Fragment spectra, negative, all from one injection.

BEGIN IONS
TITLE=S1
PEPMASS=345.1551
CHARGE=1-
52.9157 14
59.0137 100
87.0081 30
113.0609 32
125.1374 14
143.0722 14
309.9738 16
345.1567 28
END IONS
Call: Composition C16H25O8-; not identified further. Confidence 0.97. RT 859 s. Energy setting: 30.
Assigned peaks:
345.1567 precursor
143.0722 C7H11O3-
113.0609 C6H9O2-
87.0081 C3H3O3-
59.0137 C2H3O2-

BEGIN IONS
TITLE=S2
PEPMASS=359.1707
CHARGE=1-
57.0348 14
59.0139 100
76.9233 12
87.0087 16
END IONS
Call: Composition C17H27O8-; not identified further. Confidence 0.99. RT 859 s. Energy setting: 30.
Assigned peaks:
87.0087 C3H3O3-
59.0139 C2H3O2-
57.0348 C3H5O-

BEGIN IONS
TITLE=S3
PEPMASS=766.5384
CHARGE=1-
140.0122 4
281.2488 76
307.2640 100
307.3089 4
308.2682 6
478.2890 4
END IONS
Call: Ion C43H77NO8P-, likely [M-H]- of C43H78NO8P; structure open. Class: Glycerophospholipids. Confidence 0.99. RT 860 s. Energy setting: 30.
Assigned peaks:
307.2640 C20H35O2-
281.2488 C18H33O2-
140.0122 C2H7NO4P-

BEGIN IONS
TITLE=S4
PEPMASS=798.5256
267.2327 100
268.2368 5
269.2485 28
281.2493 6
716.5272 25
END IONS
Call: Unassigned. RT 860 s. Energy setting: 30.

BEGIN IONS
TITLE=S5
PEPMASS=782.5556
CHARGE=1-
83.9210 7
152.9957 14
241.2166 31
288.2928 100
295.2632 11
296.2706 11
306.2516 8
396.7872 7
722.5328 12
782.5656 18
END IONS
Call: Unassigned. RT 861 s. Energy setting: 30.

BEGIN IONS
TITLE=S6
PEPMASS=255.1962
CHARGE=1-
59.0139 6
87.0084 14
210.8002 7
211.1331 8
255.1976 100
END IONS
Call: Composition C15H27O3-; not identified further. Confidence 0.97. RT 861 s. Energy setting: 30.
Assigned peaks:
255.1976 precursor
211.1331 C12H19O3- (loss of C3H8)
87.0084 C3H3O3-
59.0139 C2H3O2-

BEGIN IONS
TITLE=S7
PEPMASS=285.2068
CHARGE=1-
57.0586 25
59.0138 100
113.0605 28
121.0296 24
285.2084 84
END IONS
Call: Composition C16H29O4-; not identified further. Confidence 0.96. RT 861 s. Energy setting: 30.
Assigned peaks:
285.2084 precursor
121.0296 C7H5O2-
113.0605 C6H9O2-
59.0138 C2H3O2-

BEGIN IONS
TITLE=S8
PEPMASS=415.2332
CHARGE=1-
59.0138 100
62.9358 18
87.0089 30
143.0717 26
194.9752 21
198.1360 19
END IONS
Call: Composition C21H35O8-; not identified further. Confidence 0.98. RT 861 s. Energy setting: 30.
Assigned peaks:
143.0717 C7H11O3-
87.0089 C3H3O3-
59.0138 C2H3O2-

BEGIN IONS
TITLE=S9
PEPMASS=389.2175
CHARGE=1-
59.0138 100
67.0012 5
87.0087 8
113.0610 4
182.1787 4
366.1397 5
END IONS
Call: Composition C19H33O8-; not identified further. Confidence 0.95. RT 862 s. Energy setting: 30.
Assigned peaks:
113.0610 C6H9O2-
87.0087 C3H3O3-
59.0138 C2H3O2-

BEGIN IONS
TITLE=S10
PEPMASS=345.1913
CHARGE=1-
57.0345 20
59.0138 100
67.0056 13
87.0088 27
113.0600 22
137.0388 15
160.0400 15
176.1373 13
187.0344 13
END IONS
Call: Composition C17H29O7-; not identified further. Confidence 0.98. RT 862 s. Energy setting: 30.
Assigned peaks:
113.0600 C6H9O2-
87.0088 C3H3O3-
59.0138 C2H3O2-
57.0345 C3H5O-

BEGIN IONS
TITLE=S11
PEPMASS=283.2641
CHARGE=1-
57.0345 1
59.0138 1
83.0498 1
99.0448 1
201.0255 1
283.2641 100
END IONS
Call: Ion C18H35O2-, likely [M-H]- of C18H36O2; structure open. Class: Fatty Acyls. Confidence 0.92. RT 862 s. Energy setting: 30.
Assigned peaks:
283.2641 precursor
99.0448 C5H7O2-
83.0498 C5H7O-
59.0138 C2H3O2-
57.0345 C3H5O-

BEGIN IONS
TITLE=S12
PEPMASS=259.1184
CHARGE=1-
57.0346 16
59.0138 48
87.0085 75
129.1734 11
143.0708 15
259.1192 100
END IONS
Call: Composition C12H19O6-; not identified further. Confidence 0.99. RT 862 s. Energy setting: 30.
Assigned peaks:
259.1192 precursor
143.0708 C7H11O3-
87.0085 C3H3O3-
59.0138 C2H3O2-
57.0346 C3H5O-

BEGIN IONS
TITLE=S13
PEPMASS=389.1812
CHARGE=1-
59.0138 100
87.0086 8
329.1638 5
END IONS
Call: Composition C18H29O9-; not identified further. Confidence 0.97. RT 862 s. Energy setting: 30.
Assigned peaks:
87.0086 C3H3O3-
59.0138 C2H3O2-

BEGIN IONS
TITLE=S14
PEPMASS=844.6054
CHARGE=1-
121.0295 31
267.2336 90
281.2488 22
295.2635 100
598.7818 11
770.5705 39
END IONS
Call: PC 17:1_19:1, C44H84NO8P, [M+CH3COO]-; phosphatidylcholine by its class-specific fragments. RT 863 s. Energy setting: 30.
Assigned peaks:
770.5705 C43H81NO8P- (loss of C3H6O2)
295.2635 C19H35O2-
281.2488 C18H33O2-
267.2336 C17H31O2-
121.0295 C7H5O2-

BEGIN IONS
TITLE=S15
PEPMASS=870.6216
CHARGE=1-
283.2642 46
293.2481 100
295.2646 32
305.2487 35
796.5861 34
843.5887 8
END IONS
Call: PC 38:3, C46H86NO8P, [M+CH3COO]-; phosphatidylcholine by its class-specific fragments. RT 863 s. Energy setting: 30.
Assigned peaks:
796.5861 C45H83NO8P- (loss of C3H6O2)
305.2487 C20H33O2-
295.2646 C19H35O2-
293.2481 C19H33O2-
283.2642 C18H35O2-

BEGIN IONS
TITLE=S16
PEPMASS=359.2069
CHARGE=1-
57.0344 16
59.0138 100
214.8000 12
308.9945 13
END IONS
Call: Composition C18H31O7-; not identified further. Confidence 0.90. RT 863 s. Energy setting: 30.
Assigned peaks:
59.0138 C2H3O2-
57.0344 C3H5O-

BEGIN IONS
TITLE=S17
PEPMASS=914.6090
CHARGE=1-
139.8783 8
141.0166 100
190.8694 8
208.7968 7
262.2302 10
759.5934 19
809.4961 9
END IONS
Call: No confident match or formula. RT 863 s. Energy setting: 30.

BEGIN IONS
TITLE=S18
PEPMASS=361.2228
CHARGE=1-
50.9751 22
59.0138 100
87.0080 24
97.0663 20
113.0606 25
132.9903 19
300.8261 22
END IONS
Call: Composition C18H33O7-; not identified further. Confidence 0.98. RT 863 s. Energy setting: 30.
Assigned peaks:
113.0606 C6H9O2-
97.0663 C6H9O-
87.0080 C3H3O3-
59.0138 C2H3O2-

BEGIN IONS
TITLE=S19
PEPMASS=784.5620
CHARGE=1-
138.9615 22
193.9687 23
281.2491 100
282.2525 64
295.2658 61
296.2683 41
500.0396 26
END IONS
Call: Not annotated. RT 863 s. Energy setting: 30.

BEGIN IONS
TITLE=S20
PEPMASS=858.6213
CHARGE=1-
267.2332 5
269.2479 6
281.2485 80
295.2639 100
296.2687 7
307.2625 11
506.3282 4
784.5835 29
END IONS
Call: Level 3: PC 18:1_19:1 | C45H86NO8P | [M+CH3COO]-. RT 864 s. Energy setting: 30.
Assigned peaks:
295.2639 C19H35O2-
281.2485 C18H33O2-
269.2479 C17H33O2-
267.2332 C17H31O2-

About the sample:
Source: Caenorhabditis elegans
Mass spectrometer: Thermo Orbitrap ID-X Tribrid
This injection: genotype: osm-8(dr170) mutant; material: whole worms (day 1 adults); time: day 1 adult; method: negative mode lipidomics, C18; medium: NGM plates with OP50, 51 mM NaCl; chromatography: Reversed phase; Thermo Accucore Vanquish C18+ UHPLC (100 x 2.1mm, 1.5um)
Data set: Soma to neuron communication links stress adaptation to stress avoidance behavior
